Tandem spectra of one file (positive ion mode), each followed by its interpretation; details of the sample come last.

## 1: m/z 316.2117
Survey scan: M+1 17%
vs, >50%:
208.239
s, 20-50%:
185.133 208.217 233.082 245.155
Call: Unassigned. Eluted at 762 s. CE 30.

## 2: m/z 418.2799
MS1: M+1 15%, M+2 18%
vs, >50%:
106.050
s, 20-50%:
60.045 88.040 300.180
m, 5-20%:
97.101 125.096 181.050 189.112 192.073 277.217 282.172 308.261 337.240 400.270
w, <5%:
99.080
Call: C21H40NO7+; most likely C21H39NO7 as [M+H]+. No structure assigned. Eluted at 762 s. CE 30.
Annotated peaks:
  400.270 C21H38NO6+ loss of H2O
  300.180 C15H26NO5+ loss of C6H14O2
  277.217 C18H29O2+ loss of C3H11NO5
  189.112 C9H17O4+
  181.050 C9H9O4+
  125.096 C8H13O+
  106.050 C3H8NO3+
  99.080 C6H11O+
  97.101 C7H13+
  88.040 C3H6NO2+
  60.045 C2H6NO+

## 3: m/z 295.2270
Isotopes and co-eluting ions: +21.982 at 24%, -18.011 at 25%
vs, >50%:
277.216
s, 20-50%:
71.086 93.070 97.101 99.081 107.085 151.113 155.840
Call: The ion is C18H31O3+. Eluted at 763 s. CE 30.
Annotated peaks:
  277.216 C18H29O2+ loss of H2O
  107.085 C8H11+ loss of C10H20O3
  99.081 C6H11O+ loss of C12H20O2
  97.101 C7H13+ loss of C11H18O3
  93.070 C7H9+
  71.086 C5H11+

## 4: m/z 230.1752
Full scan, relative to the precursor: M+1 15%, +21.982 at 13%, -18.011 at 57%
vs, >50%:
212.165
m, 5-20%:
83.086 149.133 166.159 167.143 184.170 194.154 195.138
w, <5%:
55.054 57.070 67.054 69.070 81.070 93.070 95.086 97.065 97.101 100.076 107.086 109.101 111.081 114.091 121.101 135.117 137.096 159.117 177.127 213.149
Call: The ion is C12H24NO3+. Likely class: Fatty Acyls. Eluted at 763 s. CE 30.
Annotated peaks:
  212.165 C12H22NO2+ loss of H2O
  195.138 C12H19O2+ loss of H2O + NH3
  194.154 C12H20NO+ loss of 2 H2O
  184.170 C11H22NO+ loss of CH2O2
  167.143 C11H19O+ loss of CH5NO2
  166.159 C11H20N+ loss of CH2O2 + H2O
  149.133 C11H17+ loss of CH7NO3
  83.086 C6H11+ loss of C6H13NO3

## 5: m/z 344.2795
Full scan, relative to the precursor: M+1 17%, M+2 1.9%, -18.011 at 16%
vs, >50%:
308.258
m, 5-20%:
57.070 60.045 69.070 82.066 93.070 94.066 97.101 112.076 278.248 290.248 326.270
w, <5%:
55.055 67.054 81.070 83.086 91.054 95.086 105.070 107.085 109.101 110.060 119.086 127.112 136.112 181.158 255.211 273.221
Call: The ion is C19H38NO4+. Eluted at 763 s. CE 30.
Annotated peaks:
  326.270 C19H36NO3+ loss of H2O
  308.258 C19H34NO2+ loss of 2 H2O
  290.248 C19H32NO+ loss of 3 H2O
  278.248 C18H32NO+ loss of CH6O3
  273.221 C19H29O+ loss of H9NO3
  112.076 C6H10NO+
  97.101 C7H13+
  94.066 C6H8N+
  93.070 C7H9+
  83.086 C6H11+
  82.066 C5H8N+
  81.070 C6H9+
  69.070 C5H9+
  60.045 C2H6NO+
  57.070 C4H9+
  55.055 C4H7+

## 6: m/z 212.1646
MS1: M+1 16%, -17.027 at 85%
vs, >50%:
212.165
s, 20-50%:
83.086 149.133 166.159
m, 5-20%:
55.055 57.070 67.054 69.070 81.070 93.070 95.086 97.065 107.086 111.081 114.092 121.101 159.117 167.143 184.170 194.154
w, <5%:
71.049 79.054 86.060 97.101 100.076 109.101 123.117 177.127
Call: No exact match. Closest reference: Dodecanedioic acid, O=C(O)CCCCCCCCCCC(=O)O ([M+H-H2O]+ 213.1485), shifted by -0.9840 (+HN -O). 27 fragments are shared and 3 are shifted. Ion formula C12H22NO2+. Treat the relationship as a lead only. Possibly an in-source product of scan 4. Eluted at 763 s. CE 30.
Annotated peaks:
  212.165 C12H22NO2+ precursor
  167.143 C11H19O+ loss of CH3NO
  166.159 C11H20N+ loss of CH2O2
  159.117 C12H15+ loss of 2 H2O + NH3
  149.133 C11H17+ loss of CH5NO2
  123.117 C9H15+ loss of C3H7NO2
  121.101 C9H13+ loss of C3H9NO2
  114.092 C6H12NO+ loss of C6H10O
  111.081 C7H11O+ loss of C5H11NO
  109.101 C8H13+ loss of C4H9NO2
  107.086 C8H11+ loss of C4H11NO2
  97.101 C7H13+ loss of C5H9NO2
  97.065 C6H9O+ loss of C6H13NO
  95.086 C7H11+ loss of C5H11NO2
  93.070 C7H9+ loss of C5H13NO2
  83.086 C6H11+ loss of C6H11NO2
  81.070 C6H9+ loss of C6H13NO2
  79.054 C6H7+ loss of C6H15NO2
  71.049 C4H7O+ loss of C8H15NO
  69.070 C5H9+ loss of C7H13NO2
  67.054 C5H7+ loss of C7H15NO2
  57.070 C4H9+ loss of C8H13NO2
  55.055 C4H7+ loss of C8H15NO2

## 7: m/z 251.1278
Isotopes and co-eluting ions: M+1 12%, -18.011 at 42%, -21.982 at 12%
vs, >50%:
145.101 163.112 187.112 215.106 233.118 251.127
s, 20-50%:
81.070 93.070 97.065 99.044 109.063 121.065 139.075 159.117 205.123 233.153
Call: The ion is C14H19O4+. Eluted at 763 s. CE 30.
Annotated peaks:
  251.127 C14H19O4+ precursor
  233.118 C14H17O3+ loss of H2O
  215.106 C14H15O2+ loss of 2 H2O
  205.123 C13H17O2+ loss of CH2O2
  187.112 C13H15O+ loss of CH2O2 + H2O
  163.112 C11H15O+ loss of C3H4O3
  159.117 C12H15+ loss of C2H4O4
  145.101 C11H13+ loss of C3H6O4
  139.075 C8H11O2+ loss of C6H8O2
  121.065 C8H9O+ loss of C6H10O3
  99.044 C5H7O2+ loss of C9H12O2
  97.065 C6H9O+ loss of C8H10O3
  93.070 C7H9+ loss of C7H10O4
  81.070 C6H9+ loss of C8H10O4

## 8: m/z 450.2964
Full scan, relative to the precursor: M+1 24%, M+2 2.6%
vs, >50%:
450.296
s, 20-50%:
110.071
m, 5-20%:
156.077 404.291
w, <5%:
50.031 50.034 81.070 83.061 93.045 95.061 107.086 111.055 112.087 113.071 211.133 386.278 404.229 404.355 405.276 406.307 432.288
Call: Level 3: related to FA 18:2 amide of histidine, with +O2 (+31.9898 Da). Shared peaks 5, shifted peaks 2. Likely C24H39N3O5, observed as [M+H]+. The formula is firmer than the structure. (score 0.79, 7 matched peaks). Eluted at 764 s. CE 30.
Annotated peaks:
  450.296 C24H40N3O5+ precursor
  404.291 C23H38N3O3+ loss of CH2O2
  156.077 C6H10N3O2+
  112.087 C5H10N3+
  110.071 C5H8N3+
  95.061 C5H7N2+
  93.045 C5H5N2+
  83.061 C4H7N2+
  81.070 C6H9+

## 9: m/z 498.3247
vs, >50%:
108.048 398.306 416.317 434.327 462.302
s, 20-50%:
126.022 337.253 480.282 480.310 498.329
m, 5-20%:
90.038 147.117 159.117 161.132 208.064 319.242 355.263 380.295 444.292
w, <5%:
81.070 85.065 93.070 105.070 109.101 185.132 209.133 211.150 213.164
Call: C27H48NO5S+; most likely C27H47NO5S as [M+H]+. No structure assigned. Likely class: Steroids and steroid derivatives. Eluted at 765 s. CE 30.
Ranked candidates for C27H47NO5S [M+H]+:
  CC(CCC(=O)NCCS(C)=O)C1CCC2C3C(O)CC4CC(O)CCC4(C)C3CC(O)C12C: 0.19
  CC(CCC(=O)NCCS(C)=O)C1CCC2C3C(O)C(O)C4CC(O)CCC4(C)C3CCC12C (in silico): 0.11
  something else: 0.70
Annotated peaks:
  498.329 C27H48NO5S+ precursor
  434.327 C26H44NO4+ loss of CH4OS
  416.317 C26H42NO3+ loss of CH6O2S
  398.306 C26H40NO2+ loss of CH8O3S
  380.295 C26H38NO+ loss of CH10O4S
  355.263 C24H35O2+ loss of C3H13NO3S
  337.253 C24H33O+ loss of C3H15NO4S
  319.242 C24H31+ loss of C3H17NO5S
  213.164 C16H21+
  209.133 C16H17+
  208.064 C7H14NO4S+
  161.132 C12H17+
  159.117 C12H15+
  147.117 C11H15+
  126.022 C2H8NO3S+
  108.048 C3H10NOS+
  93.070 C7H9+
  90.038 C3H8NS+
  81.070 C6H9+

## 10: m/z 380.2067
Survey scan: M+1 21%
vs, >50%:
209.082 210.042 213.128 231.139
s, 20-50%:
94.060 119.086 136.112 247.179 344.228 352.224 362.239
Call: The ion is C20H30NO6+. Eluted at 766 s. CE 30.
Annotated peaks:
  231.139 C15H19O2+ loss of C5H11NO4
  213.128 C15H17O+ loss of C5H13NO5
  209.082 C11H13O4+ loss of C9H17NO2
  119.086 C9H11+

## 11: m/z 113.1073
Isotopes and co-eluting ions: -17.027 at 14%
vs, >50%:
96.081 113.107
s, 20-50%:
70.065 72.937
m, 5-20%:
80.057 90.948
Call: The ion is C6H13N2+. Eluted at 767 s. CE 30.
Annotated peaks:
  113.107 C6H13N2+ precursor
  96.081 C6H10N+ loss of NH3
  70.065 C4H8N+ loss of C2H5N

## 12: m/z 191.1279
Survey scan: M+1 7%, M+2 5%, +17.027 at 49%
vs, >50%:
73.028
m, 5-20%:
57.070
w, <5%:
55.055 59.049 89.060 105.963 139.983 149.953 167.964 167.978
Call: C9H19O4+; most likely C9H18O4 as [M+H]+. No structure assigned. Likely class: Carboxylic acids and derivatives. Eluted at 768 s. CE 30.
Ranked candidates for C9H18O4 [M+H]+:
  2-(2-butoxyethoxy)ethyl formate, CCCCOCCOCCOC=O: 0.26
  something else: 0.74
Annotated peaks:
  73.028 C3H5O2+ loss of C6H14O2
  57.070 C4H9+ loss of C5H10O4

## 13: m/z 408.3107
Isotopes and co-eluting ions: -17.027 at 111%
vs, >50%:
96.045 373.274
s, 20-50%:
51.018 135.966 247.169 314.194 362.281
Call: The ion is C24H42NO4+. Eluted at 768 s. CE 30.
Annotated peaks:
  373.274 C24H37O3+ loss of H2O + NH3
  362.281 C23H38O3+•
  247.169 C16H23O2+ loss of C8H19NO2
  96.045 C5H6NO+

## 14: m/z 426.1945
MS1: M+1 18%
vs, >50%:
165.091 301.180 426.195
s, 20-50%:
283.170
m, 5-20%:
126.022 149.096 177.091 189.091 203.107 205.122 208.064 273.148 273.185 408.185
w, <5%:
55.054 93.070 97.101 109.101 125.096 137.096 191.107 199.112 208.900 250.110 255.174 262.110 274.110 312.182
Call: The ion is C21H32NO6S+. Eluted at 769 s. CE 30.
Annotated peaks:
  426.195 C21H32NO6S+ precursor
  408.185 C21H30NO5S+ loss of H2O
  301.180 C19H25O3+ loss of C2H7NO3S
  283.170 C19H23O2+ loss of C2H9NO4S
  273.185 C18H25O2+ loss of C3H7NO4S
  273.148 C17H21O3+ loss of C4H11NO3S
  208.064 C7H14NO4S+
  205.122 C13H17O2+
  203.107 C13H15O2+
  189.091 C12H13O2+
  177.091 C11H13O2+
  165.091 C10H13O2+
  149.096 C10H13O+
  126.022 C2H8NO3S+

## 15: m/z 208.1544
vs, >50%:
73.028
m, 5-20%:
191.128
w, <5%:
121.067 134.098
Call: The ion is C9H22NO4+. Eluted at 770 s. CE 30.
Annotated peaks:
  191.128 C9H19O4+ loss of NH3
  73.028 C3H5O2+ loss of C6H17NO2

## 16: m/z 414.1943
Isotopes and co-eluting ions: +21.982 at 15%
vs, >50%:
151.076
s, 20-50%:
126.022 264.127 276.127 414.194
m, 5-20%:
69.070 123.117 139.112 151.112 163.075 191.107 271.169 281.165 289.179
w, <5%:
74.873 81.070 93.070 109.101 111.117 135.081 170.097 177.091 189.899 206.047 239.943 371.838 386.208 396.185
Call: C20H32NO6S+; most likely C20H31NO6S as [M+H]+. No structure assigned. Likely class: Benzopyrans. Eluted at 772 s. CE 30.
Ranked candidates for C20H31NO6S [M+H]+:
  Cc1c(O)cc2c(c1C)OC(C)(CCCC(C)C(=O)NCCS(=O)(=O)O)CC2 (in silico): 0.21
  something else: 0.79
Annotated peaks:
  414.194 C20H32NO6S+ precursor
  396.185 C20H30NO5S+ loss of H2O
  289.179 C18H25O3+ loss of C2H7NO3S
  276.127 C12H22NO4S+ loss of C8H10O2
  271.169 C18H23O2+ loss of C2H9NO4S
  264.127 C11H22NO4S+ loss of C9H10O2
  191.107 C12H15O2+
  177.091 C11H13O2+
  163.075 C10H11O2+
  151.112 C10H15O+
  151.076 C9H11O2+
  139.112 C9H15O+
  126.022 C2H8NO3S+
  123.117 C9H15+
  69.070 C5H9+

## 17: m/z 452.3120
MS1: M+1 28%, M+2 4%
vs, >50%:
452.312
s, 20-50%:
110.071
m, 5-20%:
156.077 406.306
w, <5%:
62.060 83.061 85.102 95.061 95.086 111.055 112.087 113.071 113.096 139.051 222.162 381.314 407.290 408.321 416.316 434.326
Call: C24H42N3O5+; most likely C24H41N3O5 as [M+H]+. No structure assigned. Likely class: Carboxylic acids and derivatives. Eluted at 773 s. CE 30.
Ranked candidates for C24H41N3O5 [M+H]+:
  O=C(O)CCCCCCCCCCCCCCCCC(=O)NC(Cc1cnc[nH]1)C(=O)O (in silico): 0.09
  O=C(CCCCCCCC1OC1CCCCCCCCO)NC(Cc1cnc[nH]1)C(=O)O (in silico): 0.05
  something else: 0.86
Annotated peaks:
  452.312 C24H42N3O5+ precursor
  406.306 C23H40N3O3+ loss of CH2O2
  156.077 C6H10N3O2+
  112.087 C5H10N3+
  110.071 C5H8N3+
  95.061 C5H7N2+
  83.061 C4H7N2+

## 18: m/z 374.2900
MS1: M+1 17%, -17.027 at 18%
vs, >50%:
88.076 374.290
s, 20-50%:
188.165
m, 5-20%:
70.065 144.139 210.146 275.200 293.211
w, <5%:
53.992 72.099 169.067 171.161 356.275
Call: C20H40NO5+; most likely C20H39NO5 as [M+H]+. No structure assigned. Eluted at 775 s. CE 30.
Annotated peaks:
  374.290 C20H40NO5+ precursor
  293.211 C18H29O3+ loss of C2H11NO2
  188.165 C10H22NO2+ loss of C10H18O3
  144.139 C8H18NO+
  88.076 C4H10NO+
  70.065 C4H8N+

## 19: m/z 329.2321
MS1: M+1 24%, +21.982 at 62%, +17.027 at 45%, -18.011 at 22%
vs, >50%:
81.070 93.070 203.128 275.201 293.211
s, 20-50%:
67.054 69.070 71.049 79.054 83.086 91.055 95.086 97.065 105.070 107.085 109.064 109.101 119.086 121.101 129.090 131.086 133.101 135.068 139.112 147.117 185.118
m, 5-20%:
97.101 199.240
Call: The ion is C18H33O5+. Eluted at 775 s. CE 30.
Annotated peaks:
  293.211 C18H29O3+ loss of 2 H2O
  275.201 C18H27O2+ loss of 3 H2O
  203.128 C10H19O4+ loss of C8H14O
  185.118 C10H17O3+ loss of C8H16O2
  147.117 C11H15+ loss of C7H18O5
  139.112 C9H15O+ loss of C9H18O4
  133.101 C10H13+ loss of C8H20O5
  131.086 C10H11+ loss of C8H22O5
  129.090 C7H13O2+
  121.101 C9H13+
  119.086 C9H11+
  109.101 C8H13+
  109.064 C7H9O+
  107.085 C8H11+
  105.070 C8H9+
  97.101 C7H13+
  97.065 C6H9O+
  95.086 C7H11+
  93.070 C7H9+
  91.055 C7H7+
  83.086 C6H11+
  81.070 C6H9+
  79.054 C6H7+
  71.049 C4H7O+
  69.070 C5H9+
  67.054 C5H7+

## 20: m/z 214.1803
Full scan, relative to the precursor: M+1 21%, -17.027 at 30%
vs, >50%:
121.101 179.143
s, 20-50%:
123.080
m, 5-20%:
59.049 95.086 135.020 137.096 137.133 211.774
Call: The ion is C12H24NO2+. Eluted at 777 s. CE 30.
Annotated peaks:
  179.143 C12H19O+ loss of H2O + NH3
  137.133 C10H17+ loss of C2H7NO2
  137.096 C9H13O+ loss of C3H11NO
  121.101 C9H13+ loss of C3H11NO2
  95.086 C7H11+ loss of C5H13NO2
  59.049 C3H7O+ loss of C9H17NO

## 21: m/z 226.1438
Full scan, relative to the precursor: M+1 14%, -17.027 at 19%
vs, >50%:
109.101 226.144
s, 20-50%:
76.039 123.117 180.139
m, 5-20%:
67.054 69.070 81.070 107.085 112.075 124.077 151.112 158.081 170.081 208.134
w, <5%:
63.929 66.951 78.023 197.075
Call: The ion is C12H20NO3+. Likely class: Carboxylic acids and derivatives. Eluted at 778 s. CE 30.
Annotated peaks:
  226.144 C12H20NO3+ precursor
  208.134 C12H18NO2+ loss of H2O
  180.139 C11H18NO+ loss of CH2O2
  170.081 C8H12NO3+ loss of C4H8
  158.081 C7H12NO3+ loss of C5H8
  151.112 C10H15O+ loss of C2H5NO2
  124.077 C7H10NO+ loss of C5H10O2
  123.117 C9H15+ loss of C3H5NO3
  112.075 C6H10NO+ loss of C6H10O2
  109.101 C8H13+ loss of C4H7NO3
  107.085 C8H11+ loss of C4H9NO3
  81.070 C6H9+ loss of C6H11NO3
  76.039 C2H6NO2+ loss of C10H14O
  69.070 C5H9+ loss of C7H11NO3
  67.054 C5H7+ loss of C7H13NO3

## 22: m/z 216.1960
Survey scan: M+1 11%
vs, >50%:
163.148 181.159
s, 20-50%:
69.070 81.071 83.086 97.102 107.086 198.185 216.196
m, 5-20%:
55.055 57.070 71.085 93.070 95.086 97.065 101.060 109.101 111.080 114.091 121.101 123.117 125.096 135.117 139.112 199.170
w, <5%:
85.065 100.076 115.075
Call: The ion is C12H26NO2+. Eluted at 779 s. CE 30.
Annotated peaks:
  216.196 C12H26NO2+ precursor
  199.170 C12H23O2+ loss of NH3
  198.185 C12H24NO+ loss of H2O
  181.159 C12H21O+ loss of H2O + NH3
  163.148 C12H19+ loss of 2 H2O + NH3
  139.112 C9H15O+ loss of C3H11NO
  135.117 C10H15+ loss of C2H11NO2
  123.117 C9H15+ loss of C3H11NO2
  121.101 C9H13+ loss of C3H13NO2
  115.075 C6H11O2+ loss of C6H15N
  114.091 C6H12NO+ loss of C6H14O
  111.080 C7H11O+ loss of C5H15NO
  109.101 C8H13+ loss of C4H13NO2
  107.086 C8H11+ loss of C4H15NO2
  101.060 C5H9O2+ loss of C7H17N
  100.076 C5H10NO+ loss of C7H16O
  97.102 C7H13+ loss of C5H13NO2
  97.065 C6H9O+ loss of C6H17NO
  95.086 C7H11+ loss of C5H15NO2
  93.070 C7H9+ loss of C5H17NO2
  85.065 C5H9O+ loss of C7H17NO
  83.086 C6H11+ loss of C6H15NO2
  81.071 C6H9+ loss of C6H17NO2
  71.085 C5H11+ loss of C7H15NO2
  69.070 C5H9+ loss of C7H17NO2
  57.070 C4H9+ loss of C8H17NO2
  55.055 C4H7+ loss of C8H19NO2

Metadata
Acquired on: Thermo Q Exactive Orbitrap
Run type: pooled QC
Sample: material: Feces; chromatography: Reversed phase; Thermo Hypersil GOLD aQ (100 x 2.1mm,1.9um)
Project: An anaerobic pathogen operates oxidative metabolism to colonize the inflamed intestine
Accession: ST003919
